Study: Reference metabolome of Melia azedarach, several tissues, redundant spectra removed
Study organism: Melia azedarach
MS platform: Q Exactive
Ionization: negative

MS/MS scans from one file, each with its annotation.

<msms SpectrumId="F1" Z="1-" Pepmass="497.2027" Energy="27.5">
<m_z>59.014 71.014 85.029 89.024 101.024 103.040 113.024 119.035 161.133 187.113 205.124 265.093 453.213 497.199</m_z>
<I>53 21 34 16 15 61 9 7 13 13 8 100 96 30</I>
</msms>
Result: C24H33O11-; most likely C24H34O11 as [M-H]-. No structure assigned.
Assigned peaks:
59.014 C2H3O2-
71.014 C3H3O2-
85.029 C4H5O2-
89.024 C3H5O3-
101.024 C4H5O3-
103.040 C4H7O3-
113.024 C5H5O3-
119.035 C4H7O4-
161.133 C12H17-
187.113 C13H15O-
205.124 C13H17O2-
265.093 C10H17O8-
497.199 C24H33O11- precursor

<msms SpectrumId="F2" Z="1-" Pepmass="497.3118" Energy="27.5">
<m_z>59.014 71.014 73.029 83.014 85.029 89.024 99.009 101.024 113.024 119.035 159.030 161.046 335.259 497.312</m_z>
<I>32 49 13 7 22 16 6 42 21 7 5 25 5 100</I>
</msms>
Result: C27H45O8-; most likely C27H46O8 as [M-H]-. No structure assigned.
Assigned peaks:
59.014 C2H3O2-
71.014 C3H3O2-
73.029 C3H5O2-
83.014 C4H3O2-
85.029 C4H5O2-
89.024 C3H5O3-
99.009 C4H3O3-
101.024 C4H5O3-
113.024 C5H5O3-
119.035 C4H7O4-
159.030 C6H7O5-
161.046 C6H9O5-
335.259 C21H35O3-
497.312 C27H45O8- precursor

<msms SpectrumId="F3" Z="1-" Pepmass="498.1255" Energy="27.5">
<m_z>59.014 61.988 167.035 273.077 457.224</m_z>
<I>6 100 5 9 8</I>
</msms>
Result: Formula only (level 4): ion C21H24NO13-; adduct uncertain.
Assigned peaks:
59.014 C2H3O2-
167.035 C8H7O4-
273.077 C15H13O5-

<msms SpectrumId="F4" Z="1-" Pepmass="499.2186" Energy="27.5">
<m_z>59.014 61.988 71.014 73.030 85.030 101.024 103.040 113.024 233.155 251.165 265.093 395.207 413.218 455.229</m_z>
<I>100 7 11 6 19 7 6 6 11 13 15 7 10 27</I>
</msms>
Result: C24H35O11-; most likely C24H36O11 as [M-H]-. No structure assigned.
Assigned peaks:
59.014 C2H3O2-
71.014 C3H3O2-
73.030 C3H5O2-
85.030 C4H5O2-
101.024 C4H5O3-
103.040 C4H7O3-
113.024 C5H5O3-
233.155 C15H21O2-
265.093 C10H17O8-
413.218 C21H33O8-
455.229 C23H35O9-

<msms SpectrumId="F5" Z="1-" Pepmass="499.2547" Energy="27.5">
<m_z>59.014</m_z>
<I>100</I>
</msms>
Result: Ion C25H39O10-; neutral C25H40O10, RDBE 6; structure open.
Assigned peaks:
59.014 C2H3O2-

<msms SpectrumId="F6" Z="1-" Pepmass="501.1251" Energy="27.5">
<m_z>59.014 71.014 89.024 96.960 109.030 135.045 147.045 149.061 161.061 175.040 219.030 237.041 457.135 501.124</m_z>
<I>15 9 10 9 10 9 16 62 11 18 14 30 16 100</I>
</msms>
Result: C21H25O14-; most likely C21H26O14 as [M-H]-. No structure assigned.
Assigned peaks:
59.014 C2H3O2-
71.014 C3H3O2-
89.024 C3H5O3-
109.030 C6H5O2-
135.045 C8H7O2-
147.045 C9H7O2-
149.061 C9H9O2-
161.061 C10H9O2-
175.040 C10H7O3-
219.030 C11H7O5-
237.041 C11H9O6-
501.124 C21H25O14- precursor

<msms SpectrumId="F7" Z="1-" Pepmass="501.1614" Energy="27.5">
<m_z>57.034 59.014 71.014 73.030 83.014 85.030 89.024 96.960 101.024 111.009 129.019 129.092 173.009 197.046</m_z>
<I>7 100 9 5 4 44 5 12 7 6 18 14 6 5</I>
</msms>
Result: Composition C22H29O13-; not identified further.
Assigned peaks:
57.034 C3H5O-
59.014 C2H3O2-
71.014 C3H3O2-
73.030 C3H5O2-
85.030 C4H5O2-
89.024 C3H5O3-
101.024 C4H5O3-
111.009 C5H3O3-
129.019 C5H5O4-
129.092 C7H13O2-
173.009 C6H5O6-
197.046 C9H9O5-

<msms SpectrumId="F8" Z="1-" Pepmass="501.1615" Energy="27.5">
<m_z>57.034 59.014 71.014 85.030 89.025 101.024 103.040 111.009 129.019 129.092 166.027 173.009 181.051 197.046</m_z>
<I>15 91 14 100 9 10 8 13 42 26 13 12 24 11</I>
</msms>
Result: Composition C22H29O13-; not identified further.
Assigned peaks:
57.034 C3H5O-
59.014 C2H3O2-
71.014 C3H3O2-
85.030 C4H5O2-
89.025 C3H5O3-
101.024 C4H5O3-
103.040 C4H7O3-
111.009 C5H3O3-
129.019 C5H5O4-
129.092 C7H13O2-
166.027 C8H6O4-•
173.009 C6H5O6-
181.051 C9H9O4-
197.046 C9H9O5-

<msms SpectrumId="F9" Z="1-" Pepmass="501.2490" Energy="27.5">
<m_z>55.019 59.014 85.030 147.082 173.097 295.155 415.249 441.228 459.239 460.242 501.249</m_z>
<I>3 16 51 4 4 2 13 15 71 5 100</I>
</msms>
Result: Composition C28H37O8-; not identified further.
Assigned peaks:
55.019 C3H3O-
59.014 C2H3O2-
85.030 C4H5O2-
147.082 C10H11O-
173.097 C12H13O-
441.228 C26H33O6-
459.239 C26H35O7-
501.249 C28H37O8- precursor

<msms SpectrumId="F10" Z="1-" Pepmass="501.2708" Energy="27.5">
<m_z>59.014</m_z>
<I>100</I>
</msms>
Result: Formula only (level 4): ion C25H41O10-; adduct uncertain.
Assigned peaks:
59.014 C2H3O2-

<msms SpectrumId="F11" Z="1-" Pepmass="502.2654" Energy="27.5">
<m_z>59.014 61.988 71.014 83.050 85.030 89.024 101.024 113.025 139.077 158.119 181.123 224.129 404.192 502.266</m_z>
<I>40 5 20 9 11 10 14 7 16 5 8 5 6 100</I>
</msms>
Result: Precursor ion composition C24H40NO10-; no structure assigned.
Assigned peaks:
59.014 C2H3O2-
71.014 C3H3O2-
83.050 C5H7O-
85.030 C4H5O2-
89.024 C3H5O3-
101.024 C4H5O3-
113.025 C5H5O3-
139.077 C8H11O2-
158.119 C8H16NO2-
181.123 C11H17O2-
224.129 C12H18NO3-
404.192 C18H30NO9-
502.266 C24H40NO10- precursor

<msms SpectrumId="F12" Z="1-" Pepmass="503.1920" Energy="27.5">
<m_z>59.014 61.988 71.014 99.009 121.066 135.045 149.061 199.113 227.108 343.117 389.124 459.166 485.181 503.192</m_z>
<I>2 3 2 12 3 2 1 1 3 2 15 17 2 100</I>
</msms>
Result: Composition C26H31O10-; not identified further.
Assigned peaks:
59.014 C2H3O2-
71.014 C3H3O2-
99.009 C4H3O3-
121.066 C8H9O-
135.045 C8H7O2-
149.061 C9H9O2-
199.113 C14H15O-
227.108 C15H15O2-
389.124 C20H21O8-
459.166 C24H27O9-
503.192 C26H31O10- precursor

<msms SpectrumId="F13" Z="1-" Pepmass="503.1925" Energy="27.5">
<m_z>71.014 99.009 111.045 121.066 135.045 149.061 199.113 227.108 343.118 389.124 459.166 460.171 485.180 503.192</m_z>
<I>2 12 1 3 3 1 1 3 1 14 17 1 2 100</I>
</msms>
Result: C26H31O10-; most likely C26H32O10 as [M-H]-. No structure assigned.
Assigned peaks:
71.014 C3H3O2-
99.009 C4H3O3-
111.045 C6H7O2-
121.066 C8H9O-
135.045 C8H7O2-
149.061 C9H9O2-
199.113 C14H15O-
227.108 C15H15O2-
389.124 C20H21O8-
459.166 C24H27O9-
503.192 C26H31O10- precursor

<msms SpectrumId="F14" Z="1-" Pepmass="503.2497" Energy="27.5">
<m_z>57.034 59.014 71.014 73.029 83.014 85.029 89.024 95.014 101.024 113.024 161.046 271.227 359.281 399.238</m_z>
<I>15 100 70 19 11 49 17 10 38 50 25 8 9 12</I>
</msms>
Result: Composition C24H39O11-; not identified further.
Assigned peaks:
57.034 C3H5O-
59.014 C2H3O2-
71.014 C3H3O2-
73.029 C3H5O2-
83.014 C4H3O2-
85.029 C4H5O2-
89.024 C3H5O3-
95.014 C5H3O2-
101.024 C4H5O3-
113.024 C5H5O3-
161.046 C6H9O5-

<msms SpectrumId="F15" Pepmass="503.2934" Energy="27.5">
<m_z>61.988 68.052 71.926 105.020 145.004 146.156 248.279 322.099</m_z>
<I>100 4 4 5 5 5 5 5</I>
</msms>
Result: Not annotated.

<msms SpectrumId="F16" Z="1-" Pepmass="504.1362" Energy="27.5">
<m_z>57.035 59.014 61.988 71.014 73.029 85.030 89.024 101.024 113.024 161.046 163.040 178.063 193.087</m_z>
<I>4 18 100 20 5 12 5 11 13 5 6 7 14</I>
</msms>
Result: Level 4: C20H26NO14-.
Assigned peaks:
59.014 C2H3O2-
71.014 C3H3O2-
73.029 C3H5O2-
85.030 C4H5O2-
89.024 C3H5O3-
101.024 C4H5O3-
113.024 C5H5O3-
161.046 C6H9O5-
163.040 C9H7O3-
193.087 C11H13O3-

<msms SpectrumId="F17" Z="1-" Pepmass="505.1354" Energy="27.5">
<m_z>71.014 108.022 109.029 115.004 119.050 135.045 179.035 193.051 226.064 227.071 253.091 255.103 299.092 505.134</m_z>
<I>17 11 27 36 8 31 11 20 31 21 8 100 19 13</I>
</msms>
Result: C24H25O12-; most likely C24H26O12 as [M-H]-. No structure assigned.
Assigned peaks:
71.014 C3H3O2-
108.022 C6H4O2-•
109.029 C6H5O2-
115.004 C4H3O4-
119.050 C8H7O-
135.045 C8H7O2-
179.035 C9H7O4-
193.051 C10H9O4-
226.064 C14H10O3-•
227.071 C14H11O3-
255.103 C16H15O3-
505.134 C24H25O12- precursor

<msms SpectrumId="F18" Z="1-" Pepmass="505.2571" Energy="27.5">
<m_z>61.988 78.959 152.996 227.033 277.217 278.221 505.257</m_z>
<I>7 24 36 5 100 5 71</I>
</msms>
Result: LPG 18:3, C24H43O9P, [M-H]-; lysophosphatidylglycerol by its class-specific fragments. Double-bond position and branching are not determined.
Assigned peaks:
78.959 O3P-
152.996 C3H6O5P-
227.033 C6H12O7P-
277.217 C18H29O2-
505.257 C24H42O9P- precursor

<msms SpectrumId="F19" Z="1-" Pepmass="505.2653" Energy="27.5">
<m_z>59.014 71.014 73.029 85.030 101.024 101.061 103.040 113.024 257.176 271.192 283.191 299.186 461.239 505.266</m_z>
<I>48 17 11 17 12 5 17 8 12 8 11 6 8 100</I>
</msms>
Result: C24H41O11-; most likely C24H42O11 as [M-H]-. No structure assigned.
Assigned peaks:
59.014 C2H3O2-
71.014 C3H3O2-
73.029 C3H5O2-
85.030 C4H5O2-
101.024 C4H5O3-
101.061 C5H9O2-
103.040 C4H7O3-
113.024 C5H5O3-
257.176 C14H25O4-
271.192 C15H27O4-
283.191 C16H27O4-
299.186 C16H27O5-
505.266 C24H41O11- precursor

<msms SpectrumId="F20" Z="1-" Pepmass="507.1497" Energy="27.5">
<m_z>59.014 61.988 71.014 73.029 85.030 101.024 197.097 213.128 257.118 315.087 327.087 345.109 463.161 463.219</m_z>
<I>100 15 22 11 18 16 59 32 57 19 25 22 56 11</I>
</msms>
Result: Composition C24H27O12-; not identified further.
Assigned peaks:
59.014 C2H3O2-
71.014 C3H3O2-
73.029 C3H5O2-
85.030 C4H5O2-
101.024 C4H5O3-
197.097 C14H13O-
213.128 C15H17O-
315.087 C17H15O6-
327.087 C18H15O6-
463.161 C23H27O10-
